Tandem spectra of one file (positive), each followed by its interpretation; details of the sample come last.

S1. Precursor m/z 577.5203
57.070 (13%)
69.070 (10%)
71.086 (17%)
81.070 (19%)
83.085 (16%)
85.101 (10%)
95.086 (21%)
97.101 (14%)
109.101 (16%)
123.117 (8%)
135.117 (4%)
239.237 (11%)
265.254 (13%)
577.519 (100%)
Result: Composition C37H69O4+; not identified further. Confidence 1.00.
Annotated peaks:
577.519 precursor
265.254 C18H33O+
239.237 C16H31O+
135.117 C10H15+
123.117 C9H15+
109.101 C8H13+
97.101 C7H13+
95.086 C7H11+
85.101 C6H13+
83.085 C6H11+
81.070 C6H9+
71.086 C5H11+
69.070 C5H9+
57.070 C4H9+

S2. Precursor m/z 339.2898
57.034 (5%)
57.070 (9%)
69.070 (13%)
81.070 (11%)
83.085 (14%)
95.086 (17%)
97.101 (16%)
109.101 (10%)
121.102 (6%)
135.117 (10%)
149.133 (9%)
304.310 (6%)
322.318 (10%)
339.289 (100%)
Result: Composition C21H39O3+; not identified further. Class: Glycerolipids. May be an in-source fragment. Confidence 1.00.
Annotated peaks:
339.289 precursor
149.133 C11H17+
135.117 C10H15+
121.102 C9H13+
109.101 C8H13+
97.101 C7H13+
95.086 C7H11+
83.085 C6H11+
81.070 C6H9+
69.070 C5H9+
57.070 C4H9+
57.034 C3H5O+

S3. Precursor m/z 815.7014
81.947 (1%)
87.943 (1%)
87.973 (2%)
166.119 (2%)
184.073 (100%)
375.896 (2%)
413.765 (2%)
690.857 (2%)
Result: Lipid: SM 42:1;O2 (C47H95N2O6P, [M+H]+).
Annotated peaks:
184.073 C5H15NO4P+

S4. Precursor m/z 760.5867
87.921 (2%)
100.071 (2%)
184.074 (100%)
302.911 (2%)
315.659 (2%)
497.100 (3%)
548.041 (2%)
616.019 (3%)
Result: PC 34:1, C42H82NO8P, [M+H]+; phosphatidylcholine by its class-specific fragments.
Annotated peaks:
184.074 C5H15NO4P+

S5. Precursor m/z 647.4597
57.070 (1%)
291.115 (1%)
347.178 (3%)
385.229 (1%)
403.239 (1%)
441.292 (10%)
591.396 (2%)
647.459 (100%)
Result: Ion C42H64O3P+, likely [M+H]+ of C42H63O3P; structure open. Class: Benzene and substituted derivatives. Confidence 0.96.
Chance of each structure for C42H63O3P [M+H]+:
Irgafos 168, CC(C)(C)c1ccc(OP(Oc2ccc(C(C)(C)C)cc2C(C)(C)C)Oc2ccc(C(C)(C)C)cc2C(C)(C)C)c(C(C)(C)C)c1: 0.44
tris(3,5-ditert-butylphenyl) phosphite, CC(C)(C)c1cc(OP(Oc2cc(C(C)(C)C)cc(C(C)(C)C)c2)Oc2cc(C(C)(C)C)cc(C(C)(C)C)c2)cc(C(C)(C)C)c1: 0.03
other: 0.53
Annotated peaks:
647.459 precursor
591.396 C38H56O3P+ loss of C4H8
403.239 C24H36O3P+
347.178 C20H28O3P+
291.115 C16H20O3P+
57.070 C4H9+

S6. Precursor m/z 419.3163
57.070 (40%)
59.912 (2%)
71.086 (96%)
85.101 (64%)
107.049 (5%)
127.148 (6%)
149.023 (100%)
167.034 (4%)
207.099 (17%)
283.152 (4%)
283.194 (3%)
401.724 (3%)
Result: The ion is best explained as C26H43O4+.
Annotated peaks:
167.034 C8H7O4+
149.023 C8H5O3+
127.148 C9H19+
107.049 C7H7O+
85.101 C6H13+
71.086 C5H11+
57.070 C4H9+

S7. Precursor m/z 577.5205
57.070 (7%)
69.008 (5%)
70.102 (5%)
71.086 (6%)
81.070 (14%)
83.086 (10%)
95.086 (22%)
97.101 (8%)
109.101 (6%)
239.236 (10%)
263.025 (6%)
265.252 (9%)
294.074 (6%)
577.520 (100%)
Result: Composition C37H69O4+; not identified further. Confidence 0.98.
Annotated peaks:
577.520 precursor
265.252 C18H33O+
239.236 C16H31O+
109.101 C8H13+
97.101 C7H13+
95.086 C7H11+
83.086 C6H11+
81.070 C6H9+
71.086 C5H11+
57.070 C4H9+

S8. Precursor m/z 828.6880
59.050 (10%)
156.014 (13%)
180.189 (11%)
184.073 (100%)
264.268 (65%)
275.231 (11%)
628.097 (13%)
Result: ether phosphatidylcholine; PC O-40:2; C48H94NO7P; [M+H]+.
Annotated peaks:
264.268 C18H34N+
184.073 C5H15NO4P+
59.050 C3H7O+

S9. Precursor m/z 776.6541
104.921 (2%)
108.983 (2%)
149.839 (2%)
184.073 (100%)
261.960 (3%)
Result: ether phosphatidylcholine; PC O-36:0; C44H90NO7P; [M+H]+. Only the total of carbons and double bonds is known.
Annotated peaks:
184.073 C5H15NO4P+

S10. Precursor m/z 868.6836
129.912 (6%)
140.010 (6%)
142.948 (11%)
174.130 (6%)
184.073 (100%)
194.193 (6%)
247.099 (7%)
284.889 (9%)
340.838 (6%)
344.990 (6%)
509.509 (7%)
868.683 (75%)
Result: Lipid: PC 42:3 (C50H94NO8P, [M+H]+). Only the total of carbons and double bonds is known.
Annotated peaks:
868.683 precursor
509.509 C37H65+
184.073 C5H15NO4P+
140.010 C2H7NO4P+

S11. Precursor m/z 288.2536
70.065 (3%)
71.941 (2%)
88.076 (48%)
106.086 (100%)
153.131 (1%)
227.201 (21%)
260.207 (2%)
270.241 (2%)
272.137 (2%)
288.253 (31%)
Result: C16H33NO3, seen as [M+H]+. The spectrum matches Lauryl diethanolamide, CCCCCCCCCCCC(=O)N(CCO)CCO (MSI level 2). Chain isomers are possible. Compound class: Lipids and lipid-like molecules > Fatty Acyls. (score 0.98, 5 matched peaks).
Annotated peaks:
288.253 precursor
227.201 C14H27O2+ loss of C2H7NO
106.086 C4H12NO2+
88.076 C4H10NO+
70.065 C4H8N+

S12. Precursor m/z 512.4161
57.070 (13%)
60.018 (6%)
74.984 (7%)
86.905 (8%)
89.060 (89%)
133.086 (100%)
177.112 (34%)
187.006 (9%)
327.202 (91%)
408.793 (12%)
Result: Ion C26H58NO8+, likely [M+NH4]+ of C26H54O8; structure open. Class: Organooxygen compounds. Confidence 0.94.
Chance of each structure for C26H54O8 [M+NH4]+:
Dodecylheptaglycol, CCCCCCCCCCCCOCCOCCOCCOCCOCCOCCOCCO: 0.30
CCCCCCCCCCC(C)OCCOCCOCCOCCOCCOCCOCCO (in silico): 0.05
other: 0.65
Annotated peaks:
327.202 C14H31O8+
177.112 C8H17O4+
133.086 C6H13O3+
89.060 C4H9O2+
57.070 C4H9+

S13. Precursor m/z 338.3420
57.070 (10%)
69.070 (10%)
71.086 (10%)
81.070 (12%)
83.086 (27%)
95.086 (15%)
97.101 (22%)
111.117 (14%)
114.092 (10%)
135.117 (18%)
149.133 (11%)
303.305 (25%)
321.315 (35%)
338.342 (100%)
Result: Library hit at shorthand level: FA 22:1 amide | C22H43NO | [M+H]+.
Annotated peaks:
338.342 precursor
321.315 C22H41O+ loss of NH3
303.305 C22H39+ loss of H2O + NH3
149.133 C11H17+
135.117 C10H15+
114.092 C6H12NO+
111.117 C8H15+
97.101 C7H13+
95.086 C7H11+
83.086 C6H11+
81.070 C6H9+
71.086 C5H11+
69.070 C5H9+
57.070 C4H9+

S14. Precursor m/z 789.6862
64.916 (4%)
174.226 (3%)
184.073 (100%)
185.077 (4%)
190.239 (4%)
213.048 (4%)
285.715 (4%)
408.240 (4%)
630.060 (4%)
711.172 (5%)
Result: Fragments are those of a sphingomyelin. Mass fits SM 40:0;O2, C45H93N2O6P, as [M+H]+.
Annotated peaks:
184.073 C5H15NO4P+

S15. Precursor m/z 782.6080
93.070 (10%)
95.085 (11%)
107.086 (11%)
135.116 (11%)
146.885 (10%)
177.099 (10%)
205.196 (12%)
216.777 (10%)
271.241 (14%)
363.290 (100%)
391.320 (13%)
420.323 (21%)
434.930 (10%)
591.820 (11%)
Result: Composition C45H85NO7P+; not identified further. Class: Glycerophospholipids. Confidence 0.99.
Annotated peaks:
420.323 C22H47NO4P+
391.320 C25H43O3+
363.290 C23H39O3+
271.241 C20H31+
205.196 C15H25+
107.086 C8H11+
95.085 C7H11+
93.070 C7H9+

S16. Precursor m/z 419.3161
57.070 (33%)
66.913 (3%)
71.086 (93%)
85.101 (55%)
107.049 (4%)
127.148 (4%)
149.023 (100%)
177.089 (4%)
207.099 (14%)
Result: C26H43O4+ fits the precursor and fragments; [M+H]+ of C26H42O4. Structure not assigned.
Annotated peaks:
149.023 C8H5O3+
107.049 C7H7O+
85.101 C6H13+
71.086 C5H11+
57.070 C4H9+

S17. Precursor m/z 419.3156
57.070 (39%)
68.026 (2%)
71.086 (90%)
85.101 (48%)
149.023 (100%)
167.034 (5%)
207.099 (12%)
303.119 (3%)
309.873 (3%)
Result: Formula only (level 4): ion C26H43O4+; adduct uncertain.
Annotated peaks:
167.034 C8H7O4+
149.023 C8H5O3+
85.101 C6H13+
71.086 C5H11+
57.070 C4H9+

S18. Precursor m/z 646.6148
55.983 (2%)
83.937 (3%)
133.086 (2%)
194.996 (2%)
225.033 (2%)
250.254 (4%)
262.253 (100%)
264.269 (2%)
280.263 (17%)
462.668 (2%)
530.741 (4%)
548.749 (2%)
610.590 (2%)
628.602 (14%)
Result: Ion C42H80NO3+, likely [M+H]+ of C42H79NO3; structure open. Class: Fatty Acyls. Confidence 0.97.
Annotated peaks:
628.602 C42H78NO2+ loss of H2O
280.263 C18H34NO+
262.253 C18H32N+

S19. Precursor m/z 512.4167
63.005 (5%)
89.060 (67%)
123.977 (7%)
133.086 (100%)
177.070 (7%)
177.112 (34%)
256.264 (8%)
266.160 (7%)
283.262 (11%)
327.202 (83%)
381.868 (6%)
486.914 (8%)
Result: Ion C26H58NO8+, likely [M+NH4]+ of C26H54O8; structure open. Class: Organooxygen compounds. Confidence 0.94.
Chance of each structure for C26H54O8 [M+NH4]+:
Dodecylheptaglycol, CCCCCCCCCCCCOCCOCCOCCOCCOCCOCCOCCO: 0.30
CCCCCCCCCCC(C)OCCOCCOCCOCCOCCOCCOCCO (in silico): 0.05
other: 0.65
Annotated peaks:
327.202 C14H31O8+
266.160 C11H24NO6+
256.264 C16H34NO+
177.112 C8H17O4+
133.086 C6H13O3+
89.060 C4H9O2+

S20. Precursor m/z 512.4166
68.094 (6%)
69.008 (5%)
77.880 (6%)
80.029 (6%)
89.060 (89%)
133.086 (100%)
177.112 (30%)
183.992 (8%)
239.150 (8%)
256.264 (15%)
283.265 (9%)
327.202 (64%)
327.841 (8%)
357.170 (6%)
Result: Ion C26H58NO8+, likely [M+NH4]+ of C26H54O8; structure open. Class: Organooxygen compounds. Confidence 0.94.
Chance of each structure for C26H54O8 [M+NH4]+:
Dodecylheptaglycol, CCCCCCCCCCCCOCCOCCOCCOCCOCCOCCOCCO: 0.30
CCCCCCCCCCC(C)OCCOCCOCCOCCOCCOCCOCCO (in silico): 0.05
other: 0.65
Annotated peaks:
327.202 C14H31O8+
256.264 C16H34NO+
239.150 C10H23O6+
177.112 C8H17O4+
133.086 C6H13O3+
89.060 C4H9O2+

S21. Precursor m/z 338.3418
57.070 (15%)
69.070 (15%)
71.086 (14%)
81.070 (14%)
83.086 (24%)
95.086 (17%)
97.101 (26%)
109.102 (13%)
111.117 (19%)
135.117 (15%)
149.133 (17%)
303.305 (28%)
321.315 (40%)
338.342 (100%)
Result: [M+H]+ of FA 22:1 amide, C22H43NO; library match, given at the level the spectrum supports.
Annotated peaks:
338.342 precursor
321.315 C22H41O+ loss of NH3
303.305 C22H39+ loss of H2O + NH3
149.133 C11H17+
135.117 C10H15+
111.117 C8H15+
109.102 C8H13+
97.101 C7H13+
95.086 C7H11+
83.086 C6H11+
81.070 C6H9+
71.086 C5H11+
69.070 C5H9+
57.070 C4H9+

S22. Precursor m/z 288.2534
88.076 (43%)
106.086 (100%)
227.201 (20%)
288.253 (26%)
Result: [M+H]+ of C16H33NO3: Lauryl diethanolamide, CCCCCCCCCCCC(=O)N(CCO)CCO, or an isomer much like it. Class: Fatty Acyls. Confidence 0.99.
Chance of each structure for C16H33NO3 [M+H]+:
Lauryl diethanolamide, CCCCCCCCCCCC(=O)N(CCO)CCO: 0.16
other: 0.84
Annotated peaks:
288.253 precursor
227.201 C14H27O2+ loss of C2H7NO
106.086 C4H12NO2+
88.076 C4H10NO+

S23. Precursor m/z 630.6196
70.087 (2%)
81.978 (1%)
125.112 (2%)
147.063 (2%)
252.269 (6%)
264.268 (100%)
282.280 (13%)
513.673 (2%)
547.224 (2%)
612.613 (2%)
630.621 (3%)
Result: Composition C42H80NO2+; not identified further. Confidence 1.00.
Annotated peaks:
630.621 precursor
282.280 C18H36NO+
264.268 C18H34N+
252.269 C17H34N+

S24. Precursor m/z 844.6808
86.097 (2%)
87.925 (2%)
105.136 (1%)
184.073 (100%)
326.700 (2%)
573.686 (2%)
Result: Lipid: PC 40:1 (C48H94NO8P, [M+H]+).
Annotated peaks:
184.073 C5H15NO4P+

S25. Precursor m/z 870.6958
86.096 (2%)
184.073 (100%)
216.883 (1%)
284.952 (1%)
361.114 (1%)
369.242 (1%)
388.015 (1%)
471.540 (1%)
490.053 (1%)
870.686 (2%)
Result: phosphatidylcholine; PC 42:2; C50H96NO8P; [M+H]+. Only the total of carbons and double bonds is known.
Annotated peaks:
870.686 precursor
184.073 C5H15NO4P+

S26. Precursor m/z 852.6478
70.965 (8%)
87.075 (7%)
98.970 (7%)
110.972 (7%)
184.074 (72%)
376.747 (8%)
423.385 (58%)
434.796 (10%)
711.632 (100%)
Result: Composition C49H91NO8P+; not identified further. Class: Glycerophospholipids. Confidence 1.00.
Annotated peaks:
711.632 C47H83O4+
423.385 C27H51O3+
184.074 C5H15NO4P+

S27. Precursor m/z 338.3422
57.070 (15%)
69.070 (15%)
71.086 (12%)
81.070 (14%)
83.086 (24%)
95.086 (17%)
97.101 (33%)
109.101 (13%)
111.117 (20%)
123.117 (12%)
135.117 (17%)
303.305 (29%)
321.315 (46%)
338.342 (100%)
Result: C22H43NO, seen as [M+H]+: FA 22:1 amide.
Annotated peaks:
338.342 precursor
321.315 C22H41O+ loss of NH3
303.305 C22H39+ loss of H2O + NH3
135.117 C10H15+
123.117 C9H15+
111.117 C8H15+
109.101 C8H13+
97.101 C7H13+
95.086 C7H11+
83.086 C6H11+
81.070 C6H9+
71.086 C5H11+
69.070 C5H9+
57.070 C4H9+

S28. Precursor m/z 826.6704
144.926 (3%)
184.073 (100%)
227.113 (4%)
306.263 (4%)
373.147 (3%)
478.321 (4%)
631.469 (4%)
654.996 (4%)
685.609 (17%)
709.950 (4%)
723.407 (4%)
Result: ether phosphatidylcholine; PC O-40:3; C48H92NO7P; [M+H]+.
Annotated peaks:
631.469 C35H68O7P+
306.263 C16H36NO4+
184.073 C5H15NO4P+

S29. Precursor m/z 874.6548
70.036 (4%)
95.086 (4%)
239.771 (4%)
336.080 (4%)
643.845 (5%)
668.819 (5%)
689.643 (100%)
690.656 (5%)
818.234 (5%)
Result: Fragments are those of a phosphatidylserine. Mass fits PS 42:1, C48H92NO10P, as [M+H]+.
Annotated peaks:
689.643 C45H85O4+
95.086 C7H11+

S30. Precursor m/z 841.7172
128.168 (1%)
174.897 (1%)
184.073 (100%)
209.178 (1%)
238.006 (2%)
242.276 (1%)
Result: [M+H]+ of SM 44:2;O2, C49H97N2O6P (rule-based lipid annotation).
Annotated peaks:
184.073 C5H15NO4P+

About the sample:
Source: Homo sapiens
Instrument: Thermo Q Exactive Orbitrap
Material: LNCaP AI cells
Method: positive polarity, reversed-phase C18
Extract: butanol-methanol (1:1)
Strain: LNCaP AI
Run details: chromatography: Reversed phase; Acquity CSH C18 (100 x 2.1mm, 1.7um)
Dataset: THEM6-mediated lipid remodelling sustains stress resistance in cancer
